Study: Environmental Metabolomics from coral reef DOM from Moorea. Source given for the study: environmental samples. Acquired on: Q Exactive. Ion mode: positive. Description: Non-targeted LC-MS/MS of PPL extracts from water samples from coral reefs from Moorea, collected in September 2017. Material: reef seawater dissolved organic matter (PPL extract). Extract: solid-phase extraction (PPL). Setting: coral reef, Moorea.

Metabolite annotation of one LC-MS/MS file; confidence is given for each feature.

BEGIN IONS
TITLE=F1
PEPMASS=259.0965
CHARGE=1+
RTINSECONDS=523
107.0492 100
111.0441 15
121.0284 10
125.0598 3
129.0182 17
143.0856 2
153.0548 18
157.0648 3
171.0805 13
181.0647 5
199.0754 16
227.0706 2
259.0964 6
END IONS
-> Composition C15H15O4+; not identified further.
Peak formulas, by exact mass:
  107.0492 C7H7O+
  111.0441 C6H7O2+
  121.0284 C7H5O2+
  129.0182 C5H5O4+
  153.0548 C8H9O3+
  171.0805 C12H11O+ (loss of C3H4O3)
  181.0647 C13H9O+ (loss of C2H6O3)
  199.0754 C13H11O2+ (loss of C2H4O2)
  259.0964 C15H15O4+ precursor

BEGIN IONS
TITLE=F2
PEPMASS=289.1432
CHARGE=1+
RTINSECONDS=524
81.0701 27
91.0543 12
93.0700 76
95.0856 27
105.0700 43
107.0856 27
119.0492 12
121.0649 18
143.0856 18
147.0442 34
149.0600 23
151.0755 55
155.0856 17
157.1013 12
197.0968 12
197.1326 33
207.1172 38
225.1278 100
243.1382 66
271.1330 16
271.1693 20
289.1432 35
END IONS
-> Composition C17H21O4+; not identified further.
Peak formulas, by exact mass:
  81.0701 C6H9+
  91.0543 C7H7+
  93.0700 C7H9+
  95.0856 C7H11+
  105.0700 C8H9+
  107.0856 C8H11+
  119.0492 C8H7O+
  121.0649 C8H9O+
  143.0856 C11H11+
  147.0442 C9H7O2+
  149.0600 C9H9O2+
  151.0755 C9H11O2+
  155.0856 C12H11+
  157.1013 C12H13+
  197.0968 C14H13O+ (loss of C3H8O3)
  197.1326 C15H17+ (loss of C2H4O4)
  207.1172 C16H15+ (loss of CH6O4)
  225.1278 C16H17O+ (loss of CH2O2 + H2O)
  243.1382 C16H19O2+ (loss of CH2O2)
  271.1330 C17H19O3+ (loss of H2O)
  289.1432 C17H21O4+ precursor

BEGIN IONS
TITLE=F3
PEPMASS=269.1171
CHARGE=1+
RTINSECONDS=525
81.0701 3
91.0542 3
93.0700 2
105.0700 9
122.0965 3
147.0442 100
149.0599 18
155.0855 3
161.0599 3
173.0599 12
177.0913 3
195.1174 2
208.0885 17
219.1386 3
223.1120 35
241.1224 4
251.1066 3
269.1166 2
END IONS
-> Composition C17H17O3+; not identified further.
Peak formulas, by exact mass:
  105.0700 C8H9+
  147.0442 C9H7O2+
  149.0599 C9H9O2+
  173.0599 C11H9O2+ (loss of C6H8O)
  208.0885 C15H12O+•
  223.1120 C16H15O+ (loss of CH2O2)
  269.1166 C17H17O3+ precursor

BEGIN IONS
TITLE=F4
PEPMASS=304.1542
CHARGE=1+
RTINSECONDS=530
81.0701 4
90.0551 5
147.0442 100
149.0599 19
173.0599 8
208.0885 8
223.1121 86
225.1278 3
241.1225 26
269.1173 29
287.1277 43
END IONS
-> Composition C17H22NO4+; not identified further.
Peak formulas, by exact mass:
  147.0442 C9H7O2+
  149.0599 C9H9O2+
  173.0599 C11H9O2+
  223.1121 C16H15O+ (loss of CH7NO3)
  241.1225 C16H17O2+ (loss of CH5NO2)
  269.1173 C17H17O3+ (loss of H2O + NH3)
  287.1277 C17H19O4+ (loss of NH3)

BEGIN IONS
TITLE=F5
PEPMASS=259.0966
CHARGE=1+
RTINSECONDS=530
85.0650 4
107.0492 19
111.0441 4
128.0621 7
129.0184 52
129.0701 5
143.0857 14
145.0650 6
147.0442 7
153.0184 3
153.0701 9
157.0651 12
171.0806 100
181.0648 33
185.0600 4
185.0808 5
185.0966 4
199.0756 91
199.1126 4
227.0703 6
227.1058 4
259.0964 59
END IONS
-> Composition C15H15O4+; not identified further.
Peak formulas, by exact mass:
  107.0492 C7H7O+
  111.0441 C6H7O2+
  129.0184 C5H5O4+
  129.0701 C10H9+
  143.0857 C11H11+
  145.0650 C10H9O+
  147.0442 C9H7O2+
  153.0701 C12H9+
  157.0651 C11H9O+
  171.0806 C12H11O+ (loss of C3H4O3)
  181.0648 C13H9O+ (loss of C2H6O3)
  185.0600 C12H9O2+ (loss of C3H6O2)
  199.0756 C13H11O2+ (loss of C2H4O2)
  227.0703 C14H11O3+ (loss of CH4O)
  259.0964 C15H15O4+ precursor

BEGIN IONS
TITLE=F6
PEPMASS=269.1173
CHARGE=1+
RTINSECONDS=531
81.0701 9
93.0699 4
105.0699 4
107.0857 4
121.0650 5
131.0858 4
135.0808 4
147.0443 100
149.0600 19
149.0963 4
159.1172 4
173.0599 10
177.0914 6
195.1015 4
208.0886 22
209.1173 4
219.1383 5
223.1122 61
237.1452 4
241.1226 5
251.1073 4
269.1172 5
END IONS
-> Composition C17H17O3+; not identified further.
Peak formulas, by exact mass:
  81.0701 C6H9+
  93.0699 C7H9+
  107.0857 C8H11+
  121.0650 C8H9O+
  131.0858 C10H11+
  147.0443 C9H7O2+
  149.0600 C9H9O2+
  149.0963 C10H13O+
  173.0599 C11H9O2+ (loss of C6H8O)
  177.0914 C11H13O2+ (loss of C6H4O)
  208.0886 C15H12O+•
  223.1122 C16H15O+ (loss of CH2O2)
  241.1226 C16H17O2+ (loss of CO)
  269.1172 C17H17O3+ precursor

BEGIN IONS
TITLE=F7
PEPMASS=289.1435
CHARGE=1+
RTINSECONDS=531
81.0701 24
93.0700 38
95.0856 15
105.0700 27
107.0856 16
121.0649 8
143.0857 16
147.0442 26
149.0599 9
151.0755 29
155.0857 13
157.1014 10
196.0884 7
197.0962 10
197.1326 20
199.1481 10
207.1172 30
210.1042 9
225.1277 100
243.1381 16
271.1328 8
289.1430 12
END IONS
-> Composition C17H21O4+; not identified further.
Peak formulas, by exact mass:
  81.0701 C6H9+
  93.0700 C7H9+
  95.0856 C7H11+
  105.0700 C8H9+
  107.0856 C8H11+
  121.0649 C8H9O+
  143.0857 C11H11+
  147.0442 C9H7O2+
  149.0599 C9H9O2+
  151.0755 C9H11O2+
  155.0857 C12H11+
  157.1014 C12H13+
  197.0962 C14H13O+ (loss of C3H8O3)
  197.1326 C15H17+ (loss of C2H4O4)
  199.1481 C15H19+ (loss of C2H2O4)
  207.1172 C16H15+ (loss of CH6O4)
  225.1277 C16H17O+ (loss of CH2O2 + H2O)
  243.1381 C16H19O2+ (loss of CH2O2)
  271.1328 C17H19O3+ (loss of H2O)
  289.1430 C17H21O4+ precursor

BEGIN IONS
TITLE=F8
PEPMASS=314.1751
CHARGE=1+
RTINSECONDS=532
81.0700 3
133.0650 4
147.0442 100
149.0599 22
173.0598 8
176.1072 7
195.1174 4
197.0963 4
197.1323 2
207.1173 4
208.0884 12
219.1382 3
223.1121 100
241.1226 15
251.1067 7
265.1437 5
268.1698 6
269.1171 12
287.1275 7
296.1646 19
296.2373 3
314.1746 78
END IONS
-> Composition C19H24NO3+; not identified further.
Peak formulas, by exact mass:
  147.0442 C9H7O2+
  149.0599 C9H9O2+
  173.0598 C11H9O2+
  176.1072 C11H14NO+
  195.1174 C15H15+
  208.0884 C15H12O+•
  223.1121 C16H15O+ (loss of C3H9NO2)
  241.1226 C16H17O2+ (loss of C3H7NO)
  251.1067 C17H15O2+ (loss of C2H9NO)
  268.1698 C18H22NO+ (loss of CH2O2)
  269.1171 C17H17O3+ (loss of C2H7N)
  296.1646 C19H22NO2+ (loss of H2O)
  314.1746 C19H24NO3+ precursor

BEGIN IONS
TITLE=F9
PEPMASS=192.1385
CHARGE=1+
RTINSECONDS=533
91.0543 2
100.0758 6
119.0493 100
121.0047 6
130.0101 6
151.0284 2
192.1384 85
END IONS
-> Composition C12H18NO+; not identified further. Class: Benzene and substituted derivatives.
Peak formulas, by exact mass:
  100.0758 C5H10NO+ (loss of C7H8)
  119.0493 C8H7O+ (loss of C4H11N)
  192.1384 C12H18NO+ precursor

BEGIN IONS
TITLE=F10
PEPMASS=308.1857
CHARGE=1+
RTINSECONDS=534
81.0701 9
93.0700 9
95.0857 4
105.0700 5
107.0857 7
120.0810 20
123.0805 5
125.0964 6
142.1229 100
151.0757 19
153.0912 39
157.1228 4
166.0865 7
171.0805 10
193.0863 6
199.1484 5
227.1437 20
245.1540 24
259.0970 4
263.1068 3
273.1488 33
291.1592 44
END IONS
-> Composition C17H26NO4+; not identified further.
Peak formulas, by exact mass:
  81.0701 C6H9+
  93.0700 C7H9+
  95.0857 C7H11+
  105.0700 C8H9+
  107.0857 C8H11+
  123.0805 C8H11O+
  125.0964 C8H13O+
  151.0757 C9H11O2+
  153.0912 C9H13O2+
  157.1228 C9H17O2+
  166.0865 C9H12NO2+
  193.0863 C11H13O3+
  199.1484 C15H19+
  227.1437 C16H19O+ (loss of CH7NO3)
  245.1540 C16H21O2+ (loss of CH5NO2)
  273.1488 C17H21O3+ (loss of H2O + NH3)
  291.1592 C17H23O4+ (loss of NH3)

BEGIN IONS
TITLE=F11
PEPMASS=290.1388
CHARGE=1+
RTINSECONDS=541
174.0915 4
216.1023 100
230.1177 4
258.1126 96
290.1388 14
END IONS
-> C16H20NO4+; most likely C16H19NO4 as [M+H]+. No structure assigned.
Peak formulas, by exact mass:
  174.0915 C11H12NO+
  216.1023 C13H14NO2+ (loss of C3H6O2)
  230.1177 C14H16NO2+ (loss of C2H4O2)
  258.1126 C15H16NO3+ (loss of CH4O)
  290.1388 C16H20NO4+ precursor

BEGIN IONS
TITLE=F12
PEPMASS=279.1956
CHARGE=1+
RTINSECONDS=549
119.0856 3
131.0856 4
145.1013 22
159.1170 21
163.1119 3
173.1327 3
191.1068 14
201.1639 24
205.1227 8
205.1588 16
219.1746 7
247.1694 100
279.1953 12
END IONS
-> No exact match. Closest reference: Methyl jasmonate, CCC=CCC1C(=O)CCC1CC(=O)OC ([M+H]+ 225.1485), shifted by +54.0470 (+C4H6). Formula C17H26O3, [M+H]+. Treat the relationship as a lead only.
Peak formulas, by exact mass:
  119.0856 C9H11+
  131.0856 C10H11+
  145.1013 C11H13+
  159.1170 C12H15+
  163.1119 C11H15O+
  173.1327 C13H17+
  191.1068 C12H15O2+ (loss of C5H12O)
  201.1639 C15H21+ (loss of C2H6O3)
  205.1227 C13H17O2+ (loss of C4H10O)
  205.1588 C14H21O+ (loss of C3H6O2)
  219.1746 C15H23O+ (loss of C2H4O2)
  247.1694 C16H23O2+ (loss of CH4O)
  279.1953 C17H27O3+ precursor

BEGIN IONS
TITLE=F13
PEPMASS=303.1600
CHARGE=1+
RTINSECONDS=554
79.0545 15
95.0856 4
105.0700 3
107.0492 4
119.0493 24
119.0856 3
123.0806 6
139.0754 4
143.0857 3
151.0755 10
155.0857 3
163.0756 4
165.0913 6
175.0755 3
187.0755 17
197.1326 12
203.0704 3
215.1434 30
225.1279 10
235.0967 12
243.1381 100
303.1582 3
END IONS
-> Composition C18H23O4+; not identified further.
Peak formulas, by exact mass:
  79.0545 C6H7+
  95.0856 C7H11+
  107.0492 C7H7O+
  119.0493 C8H7O+
  123.0806 C8H11O+
  139.0754 C8H11O2+
  151.0755 C9H11O2+
  163.0756 C10H11O2+
  165.0913 C10H13O2+
  187.0755 C12H11O2+
  197.1326 C15H17+
  215.1434 C15H19O+ (loss of C3H4O3)
  225.1279 C16H17O+ (loss of C2H6O3)
  235.0967 C13H15O4+ (loss of C5H8)
  243.1381 C16H19O2+ (loss of C2H4O2)
  303.1582 C18H23O4+ precursor

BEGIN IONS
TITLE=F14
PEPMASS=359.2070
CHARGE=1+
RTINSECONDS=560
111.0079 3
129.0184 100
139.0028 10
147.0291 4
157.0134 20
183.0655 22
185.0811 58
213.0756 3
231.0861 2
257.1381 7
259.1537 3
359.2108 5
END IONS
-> Composition C18H31O7+; not identified further. Class: Carboxylic acids and derivatives.
Peak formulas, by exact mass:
  129.0184 C5H5O4+
  157.0134 C6H5O5+
  183.0655 C9H11O4+
  185.0811 C9H13O4+
  257.1381 C13H21O5+
  359.2108 C18H31O7+ precursor

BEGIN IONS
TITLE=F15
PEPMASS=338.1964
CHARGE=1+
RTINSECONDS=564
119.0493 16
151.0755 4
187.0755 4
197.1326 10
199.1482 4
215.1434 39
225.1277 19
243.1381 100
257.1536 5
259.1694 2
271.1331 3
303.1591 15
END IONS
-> C18H28NO5+; most likely C18H24O5 as [M+NH4]+. No structure assigned.
Peak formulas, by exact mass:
  119.0493 C8H7O+
  197.1326 C15H17+
  215.1434 C15H19O+
  225.1277 C16H17O+
  243.1381 C16H19O2+ (loss of C2H9NO3)
  257.1536 C17H21O2+ (loss of CH7NO3)
  303.1591 C18H23O4+ (loss of H2O + NH3)

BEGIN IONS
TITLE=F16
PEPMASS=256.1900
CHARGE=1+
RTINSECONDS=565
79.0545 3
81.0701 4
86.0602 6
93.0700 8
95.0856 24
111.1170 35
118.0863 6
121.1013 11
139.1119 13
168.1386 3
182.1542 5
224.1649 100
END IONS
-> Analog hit: FA 11:1 amide of valine | [M+H]+ | delta -28.0313 | -C2H4. That gives C14H25NO3 ([M+H]+). Treat the relationship as a lead only.
Peak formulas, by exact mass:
  79.0545 C6H7+
  81.0701 C6H9+
  86.0602 C4H8NO+
  93.0700 C7H9+
  95.0856 C7H11+
  118.0863 C5H12NO2+
  121.1013 C9H13+
  139.1119 C9H15O+
  168.1386 C10H18NO+ (loss of C4H8O2)
  182.1542 C11H20NO+ (loss of C3H6O2)
  224.1649 C13H22NO2+ (loss of CH4O)

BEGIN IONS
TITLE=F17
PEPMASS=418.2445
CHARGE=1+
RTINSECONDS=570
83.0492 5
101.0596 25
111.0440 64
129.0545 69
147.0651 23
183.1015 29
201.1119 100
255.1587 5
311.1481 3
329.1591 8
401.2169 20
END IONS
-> Composition C20H36NO8+; not identified further.
Peak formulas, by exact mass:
  83.0492 C5H7O+
  101.0596 C5H9O2+
  111.0440 C6H7O2+
  129.0545 C6H9O3+
  147.0651 C6H11O4+
  183.1015 C10H15O3+
  201.1119 C10H17O4+
  255.1587 C14H23O4+
  329.1591 C16H25O7+ (loss of C4H11NO)
  401.2169 C20H33O8+ (loss of NH3)

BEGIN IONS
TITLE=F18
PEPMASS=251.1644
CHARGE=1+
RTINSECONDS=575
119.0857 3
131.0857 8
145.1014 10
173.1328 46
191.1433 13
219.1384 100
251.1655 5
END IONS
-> Composition C15H23O3+; not identified further.
Peak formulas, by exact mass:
  131.0857 C10H11+
  145.1014 C11H13+
  173.1328 C13H17+ (loss of C2H6O3)
  191.1433 C13H19O+ (loss of C2H4O2)
  219.1384 C14H19O2+ (loss of CH4O)
  251.1655 C15H23O3+ precursor

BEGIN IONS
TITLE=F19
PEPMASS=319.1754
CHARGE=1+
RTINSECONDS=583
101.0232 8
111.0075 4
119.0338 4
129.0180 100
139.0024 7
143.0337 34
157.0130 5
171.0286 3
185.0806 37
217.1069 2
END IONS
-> C15H27O7+; most likely C15H26O7 as [M+H]+. No structure assigned. Class: Carboxylic acids and derivatives.
Structure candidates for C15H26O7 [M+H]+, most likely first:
  CCCCOC(=O)CC(O)(CC(=O)OCCCC)C(=O)OC (in silico) 0.12
  CCCCOC(=O)CC(O)(CC(=O)OC)C(=O)OCCCC (in silico) 0.07
  CCCCOC(CC(=O)OC)(CC(=O)OCCC)C(=O)OC 0.03
  other 0.78
Peak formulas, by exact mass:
  101.0232 C4H5O3+
  129.0180 C5H5O4+
  143.0337 C6H7O4+
  157.0130 C6H5O5+
  185.0806 C9H13O4+

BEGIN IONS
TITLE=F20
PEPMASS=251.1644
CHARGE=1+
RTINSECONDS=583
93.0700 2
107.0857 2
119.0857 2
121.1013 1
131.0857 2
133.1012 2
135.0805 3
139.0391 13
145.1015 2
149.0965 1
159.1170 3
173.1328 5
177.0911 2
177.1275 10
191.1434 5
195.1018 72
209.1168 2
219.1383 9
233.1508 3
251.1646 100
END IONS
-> Composition C15H23O3+; not identified further.
Peak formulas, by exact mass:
  135.0805 C9H11O+
  139.0391 C7H7O3+
  173.1328 C13H17+ (loss of C2H6O3)
  177.1275 C12H17O+ (loss of C3H6O2)
  191.1434 C13H19O+ (loss of C2H4O2)
  195.1018 C11H15O3+ (loss of C4H8)
  219.1383 C14H19O2+ (loss of CH4O)
  251.1646 C15H23O3+ precursor

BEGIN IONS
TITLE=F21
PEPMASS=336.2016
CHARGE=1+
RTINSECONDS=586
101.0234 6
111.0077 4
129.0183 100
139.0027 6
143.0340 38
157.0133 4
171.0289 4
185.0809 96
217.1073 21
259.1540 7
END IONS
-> C15H30NO7+; most likely C15H26O7 as [M+NH4]+. No structure assigned. Class: Carboxylic acids and derivatives.
Structure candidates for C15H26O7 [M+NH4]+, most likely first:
  CCCCOC(=O)CC(O)(CC(=O)OCCCC)C(=O)OC (in silico) 0.08
  CCCCOC(=O)CC(O)(CC(=O)OC)C(=O)OCCCC (in silico) 0.04
  other 0.88
Peak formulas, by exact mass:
  101.0234 C4H5O3+
  111.0077 C5H3O3+
  129.0183 C5H5O4+
  143.0340 C6H7O4+
  217.1073 C10H17O5+
  259.1540 C13H23O5+ (loss of C2H7NO2)

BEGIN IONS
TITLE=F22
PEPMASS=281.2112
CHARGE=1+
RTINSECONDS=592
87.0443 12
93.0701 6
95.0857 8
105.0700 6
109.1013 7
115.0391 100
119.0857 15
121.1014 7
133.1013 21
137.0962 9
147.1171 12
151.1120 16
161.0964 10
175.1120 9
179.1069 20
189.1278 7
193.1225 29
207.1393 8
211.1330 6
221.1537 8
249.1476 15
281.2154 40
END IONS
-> Composition C17H29O3+; not identified further.
Peak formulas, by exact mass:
  87.0443 C4H7O2+
  93.0701 C7H9+
  95.0857 C7H11+
  105.0700 C8H9+
  109.1013 C8H13+
  115.0391 C5H7O3+
  119.0857 C9H11+
  121.1014 C9H13+
  133.1013 C10H13+
  137.0962 C9H13O+
  147.1171 C11H15+
  151.1120 C10H15O+
  179.1069 C11H15O2+
  193.1225 C12H17O2+ (loss of C5H12O)
  211.1330 C12H19O3+ (loss of C5H10)
  221.1537 C14H21O2+ (loss of C3H8O)

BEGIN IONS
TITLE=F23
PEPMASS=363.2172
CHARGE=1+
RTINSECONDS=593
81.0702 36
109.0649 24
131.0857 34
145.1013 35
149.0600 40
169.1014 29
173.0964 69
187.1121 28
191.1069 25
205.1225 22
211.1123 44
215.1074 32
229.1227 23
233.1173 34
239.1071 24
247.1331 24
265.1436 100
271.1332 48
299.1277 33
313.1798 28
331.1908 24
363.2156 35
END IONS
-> Composition C21H31O5+; not identified further.
Peak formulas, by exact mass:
  81.0702 C6H9+
  109.0649 C7H9O+
  131.0857 C10H11+
  145.1013 C11H13+
  149.0600 C9H9O2+
  169.1014 C13H13+
  173.0964 C12H13O+
  187.1121 C13H15O+
  191.1069 C12H15O2+
  205.1225 C13H17O2+
  215.1074 C14H15O2+
  229.1227 C15H17O2+
  233.1173 C14H17O3+
  247.1331 C15H19O3+
  265.1436 C15H21O4+ (loss of C6H10O)
  313.1798 C20H25O3+ (loss of CH6O2)
  331.1908 C20H27O4+ (loss of CH4O)
  363.2156 C21H31O5+ precursor

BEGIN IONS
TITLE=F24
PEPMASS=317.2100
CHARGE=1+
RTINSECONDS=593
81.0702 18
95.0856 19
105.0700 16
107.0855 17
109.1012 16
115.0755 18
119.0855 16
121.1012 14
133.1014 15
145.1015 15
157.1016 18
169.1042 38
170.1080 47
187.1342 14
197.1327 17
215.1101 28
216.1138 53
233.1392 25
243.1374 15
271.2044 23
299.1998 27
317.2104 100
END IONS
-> Composition C20H29O3+; not identified further.
Peak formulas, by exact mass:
  81.0702 C6H9+
  95.0856 C7H11+
  105.0700 C8H9+
  107.0855 C8H11+
  109.1012 C8H13+
  115.0755 C6H11O2+
  119.0855 C9H11+
  121.1012 C9H13+
  133.1014 C10H13+
  145.1015 C11H13+
  157.1016 C12H13+
  197.1327 C15H17+
  216.1138 C14H16O2+•
  243.1374 C16H19O2+ (loss of C4H10O)
  317.2104 C20H29O3+ precursor

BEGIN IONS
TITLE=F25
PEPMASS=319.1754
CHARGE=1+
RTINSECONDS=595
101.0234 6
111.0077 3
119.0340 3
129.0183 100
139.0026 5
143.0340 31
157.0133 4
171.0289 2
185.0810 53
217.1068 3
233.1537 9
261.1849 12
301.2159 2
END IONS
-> C15H27O7+; most likely C15H26O7 as [M+H]+. No structure assigned. Class: Carboxylic acids and derivatives.
Structure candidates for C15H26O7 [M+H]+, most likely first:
  CCCCOC(=O)CC(O)(CC(=O)OCCCC)C(=O)OC (in silico) 0.12
  CCCCOC(=O)CC(O)(CC(=O)OC)C(=O)OCCCC (in silico) 0.07
  CCCCOC(CC(=O)OC)(CC(=O)OCCC)C(=O)OC 0.03
  other 0.78
Peak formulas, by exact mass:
  101.0234 C4H5O3+
  129.0183 C5H5O4+
  143.0340 C6H7O4+
  157.0133 C6H5O5+
  185.0810 C9H13O4+
